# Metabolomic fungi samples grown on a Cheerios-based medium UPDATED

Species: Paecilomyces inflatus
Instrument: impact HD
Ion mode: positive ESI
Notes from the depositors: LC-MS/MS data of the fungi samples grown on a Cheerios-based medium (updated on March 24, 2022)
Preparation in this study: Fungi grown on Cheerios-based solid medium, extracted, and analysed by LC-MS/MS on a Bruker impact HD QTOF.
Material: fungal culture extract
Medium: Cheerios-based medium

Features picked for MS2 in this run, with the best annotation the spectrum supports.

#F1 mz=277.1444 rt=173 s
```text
  (277.145; 5) (precursor)
  (231.138; 25) (C15H19O2+ (CH2O2 lost))
  (217.125; 6)
  (213.128; 11) (C15H17O+ (CH2O2 + H2O lost))
  (187.148; 5) (C14H19+ (C2H2O4 lost))
  (186.137; 13)
  (185.133; 100) (C14H17+ (C2H4O4 lost))
  (173.132; 9) (C13H17+)
  (172.123; 7)
  (171.117; 30) (C13H15+)
  (170.109; 21) (C13H14+•)
  (159.117; 8) (C12H15+)
  (157.101; 19) (C12H13+)
  (156.093; 13) (C12H12+•)
  (145.101; 11) (C11H13+)
  (143.086; 18) (C11H11+)
  (142.078; 5)
  (131.086; 10) (C10H11+)
  (129.070; 5) (C10H9+)
  (126.055; 10)
  (119.086; 5) (C9H11+)
  (105.070; 6) (C8H9+)
```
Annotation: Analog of 8,8-dimethyl-1-methylidene-2-oxo-4a,6a,7,9-tetrahydro-4H-pentaleno[1,6a-c]pyran-5-carboxylic acid (C=C1C(=O)OCC2C(C(=O)O)=CC3CC(C)(C)CC132); mass difference +14.0157, +CH2. Likely C16H20O4, observed as [M+H]+. Treat the relationship as a lead only.

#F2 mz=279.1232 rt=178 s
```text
  (233.118; 33) (C14H17O3+ (CH2O2 lost))
  (231.140; 12)
  (215.107; 19) (C14H15O2+ (CH2O2 + H2O lost))
  (187.112; 36) (C13H15O+ (C2H4O4 lost))
  (185.133; 56)
  (173.097; 12) (C12H13O+)
  (171.117; 31) (C13H15+)
  (159.118; 100) (C12H15+)
  (157.100; 22)
  (156.093; 12) (C12H12+•)
  (147.119; 16)
  (145.101; 38) (C11H13+)
  (144.092; 13)
  (143.085; 26) (C11H11+)
  (133.101; 14) (C10H13+)
  (131.086; 33) (C10H11+)
  (129.070; 11) (C10H9+)
  (128.063; 11) (C10H8+•)
  (121.064; 13) (C8H9O+)
  (119.085; 13) (C9H11+)
  (109.101; 14) (C8H13+)
  (105.070; 23) (C8H9+)
```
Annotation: Likely formula C15H18O5 ([M+H]+, ion C15H19O5+). Confidence 0.93.

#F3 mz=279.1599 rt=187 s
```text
  (233.154; 21) (C15H21O2+ (CH2O2 lost))
  (215.144; 13) (C15H19O+ (CH2O2 + H2O lost))
  (188.152; 10)
  (187.149; 59) (C14H19+ (C2H4O4 lost))
  (177.092; 27) (C11H13O2+)
  (174.137; 13)
  (173.133; 100) (C13H17+)
  (163.076; 9) (C10H11O2+)
  (159.117; 38) (C12H15+)
  (159.081; 11) (C11H11O+)
  (158.109; 11) (C12H14+•)
  (157.102; 11) (C12H13+)
  (153.091; 10) (C9H13O2+)
  (145.102; 35) (C11H13+)
  (139.076; 9) (C8H11O2+)
  (133.101; 15) (C10H13+)
  (131.086; 39) (C10H11+)
  (119.086; 22) (C9H11+)
  (107.086; 10) (C8H11+)
  (105.070; 14) (C8H9+)
  (95.086; 11) (C7H11+)
  (93.070; 8) (C7H9+)
```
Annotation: Likely formula C16H22O4 ([M+H]+, ion C16H23O4+). Confidence 0.94.

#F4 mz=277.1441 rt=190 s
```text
  (231.139; 24) (C15H19O2+ (CH2O2 lost))
  (213.128; 5) (C15H17O+ (CH2O2 + H2O lost))
  (187.147; 4)
  (186.137; 15)
  (185.133; 100) (C14H17+ (C2H4O4 lost))
  (173.133; 6) (C13H17+)
  (172.123; 6)
  (171.117; 23) (C13H15+)
  (170.109; 20) (C13H14+•)
  (159.117; 5) (C12H15+)
  (157.101; 17) (C12H13+)
  (156.093; 10)
  (145.101; 9) (C11H13+)
  (143.086; 13) (C11H11+)
  (142.077; 5)
  (131.086; 7) (C10H11+)
  (119.086; 5) (C9H11+)
  (105.070; 5) (C8H9+)
```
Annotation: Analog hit: 8,8-dimethyl-1-methylidene-2-oxo-4a,6a,7,9-tetrahydro-4H-pentaleno[1,6a-c]pyran-5-carboxylic acid | C=C1C(=O)OCC2C(C(=O)O)=CC3CC(C)(C)CC132 | [M+H]+ | delta +14.0157 | +CH2. Ion C16H21O4+, neutral C16H20O4. Treat the relationship as a lead only.

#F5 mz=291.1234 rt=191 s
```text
  (291.124; 100) (precursor)
  (277.103; 3)
  (276.100; 18) (C15H16O5+•)
  (275.093; 1) (C15H15O5+ (CH4 lost))
  (261.076; 2) (C14H13O5+ (C2H6 lost))
  (232.110; 1)
  (231.101; 2) (C14H15O3+ (C2H4O2 lost))
  (227.108; 1)
  (217.123; 1) (C14H17O2+ (C2H2O3 lost))
  (217.087; 1) (C13H13O3+ (C3H6O2 lost))
  (215.107; 5) (C14H15O2+ (C2H4O3 lost))
  (203.071; 1) (C12H11O3+ (C4H8O2 lost))
  (199.112; 2) (C14H15O+ (C2H4O4 lost))
  (190.061; 1)
  (189.128; 1) (C13H17O+)
  (189.055; 7) (C11H9O3+)
  (185.134; 2) (C14H17+)
  (177.055; 1) (C10H9O3+)
  (171.118; 1) (C13H15+)
  (163.039; 1) (C9H7O3+)
  (159.117; 1) (C12H15+)
  (137.024; 1) (C7H5O3+)
```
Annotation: Likely formula C16H18O5 ([M+H]+, ion C16H19O5+). Confidence 0.99.

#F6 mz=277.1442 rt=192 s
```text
  (233.155; 8) (C15H21O2+ (CO2 lost))
  (231.140; 33)
  (215.143; 12) (C15H19O+ (CH2O3 lost))
  (187.149; 29) (C14H19+ (C2H2O4 lost))
  (186.136; 15)
  (185.133; 100) (C14H17+ (C2H4O4 lost))
  (177.092; 9) (C11H13O2+)
  (173.133; 53) (C13H17+)
  (171.117; 25) (C13H15+)
  (170.110; 20) (C13H14+•)
  (159.117; 21) (C12H15+)
  (159.081; 8) (C11H11O+)
  (158.108; 10)
  (157.102; 19) (C12H13+)
  (156.095; 11) (C12H12+•)
  (145.101; 29) (C11H13+)
  (143.085; 9) (C11H11+)
  (133.101; 9) (C10H13+)
  (131.086; 23) (C10H11+)
  (119.087; 12) (C9H11+)
  (107.085; 10)
  (105.070; 9) (C8H9+)
```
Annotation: The ion is C16H21O4+. Confidence 1.00.

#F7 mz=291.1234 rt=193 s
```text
  (291.124; 100) (precursor)
  (277.104; 3)
  (276.100; 21) (C15H16O5+•)
  (247.134; 3) (C15H19O3+ (CO2 lost))
  (233.118; 9) (C14H17O3+ (C2H2O2 lost))
  (229.123; 3) (C15H17O2+ (CH2O3 lost))
  (215.108; 6)
  (205.123; 11) (C13H17O2+ (C3H2O3 lost))
  (201.128; 4) (C14H17O+ (C2H2O4 lost))
  (189.056; 8) (C11H9O3+)
  (187.112; 8) (C13H15O+)
  (173.133; 6) (C13H17+)
  (173.061; 4) (C11H9O2+)
  (171.116; 3) (C13H15+)
  (163.075; 3) (C10H11O2+)
  (161.133; 4) (C12H17+)
  (159.117; 30) (C12H15+)
  (149.059; 11) (C9H9O2+)
  (145.102; 4) (C11H13+)
  (131.086; 5) (C10H11+)
  (119.085; 4) (C9H11+)
  (105.070; 15) (C8H9+)
```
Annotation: Likely formula C16H18O5 ([M+H]+, ion C16H19O5+). Confidence 0.99.

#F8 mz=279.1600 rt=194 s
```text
  (233.155; 21) (C15H21O2+ (CH2O2 lost))
  (231.138; 18) (C15H19O2+ (CH4O2 lost))
  (215.144; 21) (C15H19O+ (CH2O2 + H2O lost))
  (187.148; 40) (C14H19+ (C2H4O4 lost))
  (186.134; 16)
  (185.133; 94) (C14H17+ (C2H6O4 lost))
  (177.092; 20) (C11H13O2+)
  (173.133; 100) (C13H17+)
  (173.098; 19)
  (171.116; 21)
  (163.076; 20) (C10H11O2+)
  (159.117; 40) (C12H15+)
  (158.108; 20)
  (157.102; 29) (C12H13+)
  (156.093; 14) (C12H12+•)
  (147.117; 18) (C11H15+)
  (145.101; 60) (C11H13+)
  (133.101; 24) (C10H13+)
  (131.086; 55) (C10H11+)
  (119.086; 28) (C9H11+)
  (107.086; 15) (C8H11+)
  (105.069; 16) (C8H9+)
```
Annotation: Likely formula C16H22O4 ([M+H]+, ion C16H23O4+). Confidence 0.91.

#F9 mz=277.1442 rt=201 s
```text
  (275.129; 89)
  (229.122; 18) (C15H17O2+ (CH4O2 lost))
  (212.116; 19)
  (211.112; 100) (C15H15O+ (CH6O3 lost))
  (201.128; 8) (C14H17O+ (C2H4O3 lost))
  (196.088; 11) (C14H12O+•)
  (193.101; 47) (C15H13+ (CH8O4 lost))
  (187.113; 8) (C13H15O+ (C3H6O3 lost))
  (184.120; 7)
  (183.117; 23) (C14H15+ (C2H6O4 lost))
  (183.081; 8) (C13H11O+ (C3H10O3 lost))
  (181.064; 8) (C13H9O+ (C3H12O3 lost))
  (178.078; 10) (C14H10+•)
  (173.133; 12) (C13H17+)
  (171.117; 7) (C13H15+)
  (168.093; 10) (C13H12+•)
  (159.116; 9)
  (157.064; 10) (C11H9O+)
  (155.086; 14) (C12H11+)
  (145.100; 8)
  (131.085; 11) (C10H11+)
  (105.070; 10) (C8H9+)
```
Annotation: Ion formula probably C16H21O4+. Confidence 0.89.

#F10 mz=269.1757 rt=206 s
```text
  (223.169; 9) (C14H23O2+ (CH2O2 lost))
  (221.155; 30) (C14H21O2+ (CH4O2 lost))
  (205.159; 11) (C14H21O+ (CH2O2 + H2O lost))
  (187.149; 10) (C14H19+ (CH6O4 lost))
  (175.148; 14) (C13H19+ (C2H6O4 lost))
  (163.148; 18) (C12H19+)
  (161.133; 22) (C12H17+)
  (147.117; 8) (C11H15+)
  (145.101; 13) (C11H13+)
  (139.076; 26) (C8H11O2+)
  (137.133; 12) (C10H17+)
  (135.081; 8) (C9H11O+)
  (133.101; 11) (C10H13+)
  (121.101; 8) (C9H13+)
  (121.065; 11) (C8H9O+)
  (119.086; 12) (C9H11+)
  (110.105; 13)
  (109.101; 100) (C8H13+)
  (107.086; 13) (C8H11+)
  (105.070; 8) (C8H9+)
  (95.086; 13) (C7H11+)
  (93.071; 7) (C7H9+)
```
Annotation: Likely formula C15H24O4 ([M+H]+, ion C15H25O4+). Confidence 0.91.

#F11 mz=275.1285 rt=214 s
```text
  (231.103; 26) (C14H15O3+ (C2H4O lost))
  (229.121; 17)
  (221.044; 40)
  (213.092; 12) (C14H13O2+ (C2H6O2 lost))
  (203.034; 15) (C11H7O4+ (C5H12 lost))
  (201.128; 36) (C14H17O+ (C2H2O3 lost))
  (193.048; 21)
  (189.058; 12)
  (187.113; 13) (C13H15O+ (C3H4O3 lost))
  (185.097; 13) (C13H13O+ (C3H6O3 lost))
  (183.117; 17) (C14H15+ (C2H4O4 lost))
  (177.055; 20) (C10H9O3+ (C6H10O lost))
  (175.040; 56) (C10H7O3+)
  (173.133; 29) (C13H17+)
  (172.088; 11) (C12H12O+•)
  (165.055; 13) (C9H9O3+)
  (159.117; 35) (C12H15+)
  (157.102; 21) (C12H13+)
  (147.044; 100) (C9H7O2+)
  (145.101; 17) (C11H13+)
  (143.084; 12)
  (131.086; 21) (C10H11+)
```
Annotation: The ion is C16H19O4+. Confidence 0.97.

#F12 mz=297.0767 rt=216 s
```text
  (297.077; 17) (precursor)
  (279.066; 9) (C17H11O4+ (H2O lost))
  (251.072; 20) (C16H11O3+ (CH2O2 lost))
  (233.061; 7) (C16H9O2+ (CH2O2 + H2O lost))
  (224.078; 17)
  (223.076; 100) (C15H11O2+ (C2H2O3 lost))
  (205.066; 6)
  (195.082; 8)
  (177.070; 5) (C14H9+)
  (147.044; 16) (C9H7O2+)
  (139.074; 4)
  (135.044; 9) (C8H7O2+)
  (121.029; 14) (C7H5O2+)
  (119.049; 6) (C8H7O+)
  (107.050; 6) (C7H7O+)
```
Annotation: C17H12O5, [M+H]+: O=C1OC(=Cc2ccc(O)cc2)C(=O)C1c1ccc(O)cc1 or an isomer (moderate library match).

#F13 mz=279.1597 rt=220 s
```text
  (233.154; 19) (C15H21O2+ (CH2O2 lost))
  (215.144; 11) (C15H19O+ (CH2O2 + H2O lost))
  (197.133; 10) (C15H17+ (CH6O4 lost))
  (187.149; 47) (C14H19+ (C2H4O4 lost))
  (177.092; 9) (C11H13O2+)
  (174.136; 13)
  (173.133; 100) (C13H17+)
  (171.116; 10)
  (159.117; 34) (C12H15+)
  (157.101; 8) (C12H13+)
  (145.101; 44) (C11H13+)
  (143.085; 8) (C11H11+)
  (133.102; 19) (C10H13+)
  (131.086; 45) (C10H11+)
  (121.101; 15) (C9H13+)
  (119.086; 30) (C9H11+)
  (117.070; 10) (C9H9+)
  (107.086; 22) (C8H11+)
  (105.070; 24) (C8H9+)
  (95.086; 16) (C7H11+)
  (93.070; 16) (C7H9+)
  (79.055; 13) (C6H7+)
```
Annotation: The ion is C16H23O4+. Confidence 1.00.

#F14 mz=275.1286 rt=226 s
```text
  (275.129; 37) (precursor)
  (231.140; 36)
  (229.123; 40) (C15H17O2+ (CH2O2 lost))
  (213.127; 36) (C15H17O+ (CH2O3 lost))
  (211.112; 38) (C15H15O+ (CH2O2 + H2O lost))
  (201.127; 27) (C14H17O+ (C2H2O3 lost))
  (189.093; 26)
  (185.132; 100) (C14H17+ (C2H2O4 lost))
  (183.116; 24)
  (175.075; 24) (C11H11O2+)
  (173.133; 28) (C13H17+)
  (173.059; 31)
  (171.116; 46)
  (159.118; 32)
  (159.081; 26) (C11H11O+)
  (145.101; 62) (C11H13+)
  (145.066; 77) (C10H9O+)
  (143.085; 35) (C11H11+)
  (131.085; 42) (C10H11+)
  (119.086; 28) (C9H11+)
  (117.069; 23) (C9H9+)
  (105.070; 29) (C8H9+)
```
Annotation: The ion is C16H19O4+. Confidence 0.93.

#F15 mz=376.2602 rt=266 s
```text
  (376.260; 100) (precursor)
  (358.249; 3) (C21H32N3O2+ (H2O lost))
  (303.190; 5)
  (302.187; 30) (C17H24N3O2+ (C4H10O lost))
  (294.191; 3)
  (293.188; 16)
  (292.203; 25) (C16H26N3O2+ (C5H8O lost))
  (276.178; 2)
  (275.176; 10) (C16H23N2O2+)
  (274.193; 1)
  (219.114; 2) (C12H15N2O2+)
  (218.130; 6) (C12H16N3O+)
  (210.131; 2)
  (209.129; 16) (C11H17N2O2+)
  (208.145; 4) (C11H18N3O+)
  (126.055; 2) (C6H8NO2+)
  (125.071; 2) (C6H9N2O+)
```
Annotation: The ion is C21H34N3O3+. Likely class: Benzene and substituted derivatives. Confidence 0.94.

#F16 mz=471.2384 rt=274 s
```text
  (471.240; 18) (precursor)
  (369.206; 13) (C23H29O4+)
  (351.197; 12) (C23H27O3+)
  (189.166; 10)
  (188.152; 5)
  (187.148; 26) (C14H19+)
  (164.043; 11)
  (163.039; 100) (C9H7O3+)
  (145.101; 7) (C11H13+)
```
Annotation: The ion is C27H35O7+. Likely class: Benzofurans. Confidence 0.99.

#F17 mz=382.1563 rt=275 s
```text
  (382.156; 51) (precursor)
  (352.117; 8)
  (351.114; 39) (C23H15N2O2+ (CH5N lost))
  (333.103; 8) (C23H13N2O+ (CH7NO lost))
  (324.121; 11)
  (323.119; 44) (C22H15N2O+ (C2H5NO lost))
  (307.123; 9) (C22H15N2+ (C2H5NO2 lost))
  (306.114; 5)
  (305.108; 9) (C22H13N2+ (C2H7NO2 lost))
  (291.102; 6)
  (262.074; 8)
  (250.071; 22)
  (249.067; 100) (C15H9N2O2+)
  (234.080; 16) (C15H10N2O+•)
  (221.072; 7) (C14H9N2O+)
  (134.096; 19) (C9H12N+)
```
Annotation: Level 2: Benzomalvin-A | C24H19N3O2 | [M+H]+ | CN1C(=O)c2ccccc2-n2c(nc3ccccc3c2=O)C1Cc1ccccc1 Regioisomers cannot be ruled out by MS2. (Organoheterocyclic compounds > Pyrimidodiazepines)

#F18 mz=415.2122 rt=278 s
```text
  (253.201; 7)
  (233.156; 5)
  (223.094; 4)
  (211.095; 5)
  (209.077; 6)
  (191.178; 6)
  (164.039; 6)
  (163.037; 16)
  (153.089; 4)
  (151.076; 5) (C9H11O2+)
  (139.073; 5)
  (135.082; 9)
  (123.081; 12) (C8H11O+)
  (121.102; 4) (C9H13+)
  (120.088; 6)
  (119.086; 100) (C9H11+)
  (115.077; 6)
  (113.060; 5) (C6H9O2+)
  (107.086; 11) (C8H11+)
  (99.045; 4) (C5H7O2+)
  (97.065; 14) (C6H9O+)
  (91.054; 8) (C7H7+)
```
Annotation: The ion is C24H31O6+. Confidence 0.98.

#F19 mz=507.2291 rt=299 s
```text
  (505.279; 5)
  (416.201; 5) (C30H26NO+ (C2H5NO3 lost))
  (295.112; 6) (C22H15O+)
  (267.119; 5)
  (256.135; 11)
  (251.128; 6) (C14H19O4+)
  (249.111; 4)
  (239.126; 35)
  (238.123; 100) (C16H16NO+ (*CC(Cc1ccccc1)NC(=O)c1ccccc1))
  (225.112; 6) (C12H17O4+)
  (224.106; 10)
  (221.114; 4)
  (209.082; 5) (C11H13O4+)
  (193.087; 5) (C11H13O3+)
  (134.097; 6) (C9H12N+)
  (123.118; 4) (C9H15+)
  (123.043; 5)
  (122.060; 10) (C7H8NO+ (*NC(=O)c1ccccc1))
  (117.070; 23) (C9H9+)
  (105.034; 50) (C7H5O+ benzoyl)
```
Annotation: Best structure, with high confidence: Asperphenamate, O=C(NC(COC(=O)C(Cc1ccccc1)NC(=O)c1ccccc1)Cc1ccccc1)c1ccccc1 (C32H30N2O4, [M+H]+). Likely class: Carboxylic acids and derivatives. Confidence 0.94.
Possible structures for C32H30N2O4 [M+H]+ (probability): 0.94 Asperphenamate, O=C(NC(COC(=O)C(Cc1ccccc1)NC(=O)c1ccccc1)Cc1ccccc1)c1ccccc1; 0.06 none of these

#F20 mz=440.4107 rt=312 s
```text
  (440.411; 45) (precursor)
  (341.325; 23)
  (340.322; 100) (C21H42NO2+)
  (300.291; 16) (C18H38NO2+)
  (284.268; 13)
  (283.264; 71) (C18H35O2+)
  (123.118; 5) (C9H15+)
  (102.092; 13) (C5H12NO+)
```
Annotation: Likely formula C27H53NO3 ([M+H]+, ion C27H54NO3+). Confidence 0.95.
Possible structures for C27H53NO3 [M+H]+ (probability): 0.20 CCCCCCCCCCCCCCCC(=O)OCCN1C(C)(C)CC(O)CC1(C)C (in silico); 0.80 none of these

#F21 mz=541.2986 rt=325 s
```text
  (541.298; 100) (precursor)
  (482.281; 24)
  (481.278; 71) (C24H42NaO8+ (C2H4O2 lost))
  (397.185; 11) (C18H30NaO8+)
  (337.164; 8) (C16H26NaO6+)
  (315.182; 5) (C16H27O6+)
  (295.116; 3) (C13H20NaO6+)
  (111.045; 7)
```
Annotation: Likely formula C26H46O10 ([M+Na]+, ion C26H46NaO10+). Confidence 0.95.

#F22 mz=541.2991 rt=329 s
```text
  (541.299; 100) (precursor)
  (482.283; 4)
  (481.277; 15) (C24H42NaO8+ (C2H4O2 lost))
  (398.188; 2)
  (397.185; 7) (C18H30NaO8+)
  (337.162; 2) (C16H26NaO6+)
  (237.149; 1) (C14H21O3+)
  (237.112; 1) (C13H17O4+)
  (195.099; 1) (C9H16NaO3+)
  (181.085; 1)
  (153.056; 1)
  (123.041; 1)
```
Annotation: Likely formula C26H46O10 ([M+Na]+, ion C26H46NaO10+). Confidence 0.97.

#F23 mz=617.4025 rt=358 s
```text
  (617.403; 100) (precursor)
  (559.388; 3)
  (558.386; 15)
  (557.382; 42) (C32H54NaO6+ (C2H4O2 lost))
  (498.363; 6)
  (497.361; 16) (C30H50NaO4+)
  (403.246; 2) (C22H36NaO5+)
  (401.268; 3)
  (343.225; 3) (C20H32NaO3+)
  (341.248; 2) (C23H33O2+)
```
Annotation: Likely formula C34H58O8 ([M+Na]+, ion C34H58NaO8+). Likely class: Prenol lipids. Confidence 0.96.
Possible structures for C34H58O8 [M+Na]+ (probability): 0.06 Dereplicator Identification - (+)-eurylene|eurylene, CC(=O)OC(CCC(OC(C)=O)C1(C)CCC(C(C)(O)CCC=C(C)C)O1)C1(C)CCC(C(C)(O)CCC=C(C)C)O1; 0.04 CC(=O)OC1(C)CCC2OC(C)(C)C(O)CCC2(C)C1CCC1C(C)(OC(C)=O)CCC2OC(C)(C)C(O)CCC21C; 0.90 none of these

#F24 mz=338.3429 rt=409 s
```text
  (338.343; 100) (precursor)
  (321.316; 41) (C22H41O+ (NH3 lost))
  (303.306; 43) (C22H39+ (H2O + NH3 lost))
  (163.149; 40) (C12H19+)
  (149.133; 68) (C11H17+)
  (142.124; 29) (C8H16NO+)
  (139.112; 32) (C9H15O+)
  (135.117; 83) (C10H15+)
  (128.107; 36) (C7H14NO+)
  (125.096; 33) (C8H13O+)
  (121.102; 66) (C9H13+)
  (114.092; 53) (C6H12NO+)
  (111.117; 31) (C8H15+)
  (111.081; 44) (C7H11O+)
  (109.102; 44) (C8H13+)
  (107.086; 44) (C8H11+)
  (100.076; 52) (C5H10NO+)
  (97.102; 74) (C7H13+)
  (97.065; 38) (C6H9O+)
  (95.086; 52) (C7H11+)
  (93.070; 27) (C7H9+)
  (83.086; 67) (C6H11+)
```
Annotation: The ion is C22H44NO+. Likely class: Fatty Acyls. Confidence 1.00.

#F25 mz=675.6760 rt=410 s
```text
  (339.346; 25)
  (338.343; 100) (C22H44NO+)
  (322.319; 6)
  (321.316; 24) (C22H41O+)
  (303.305; 15) (C22H39+)
  (149.133; 5) (C11H17+)
  (135.117; 5) (C10H15+)
  (111.117; 4) (C8H15+)
  (97.102; 5) (C7H13+)
```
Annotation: The ion is C44H87N2O2+. Likely class: Fatty Acyls. Confidence 0.99.
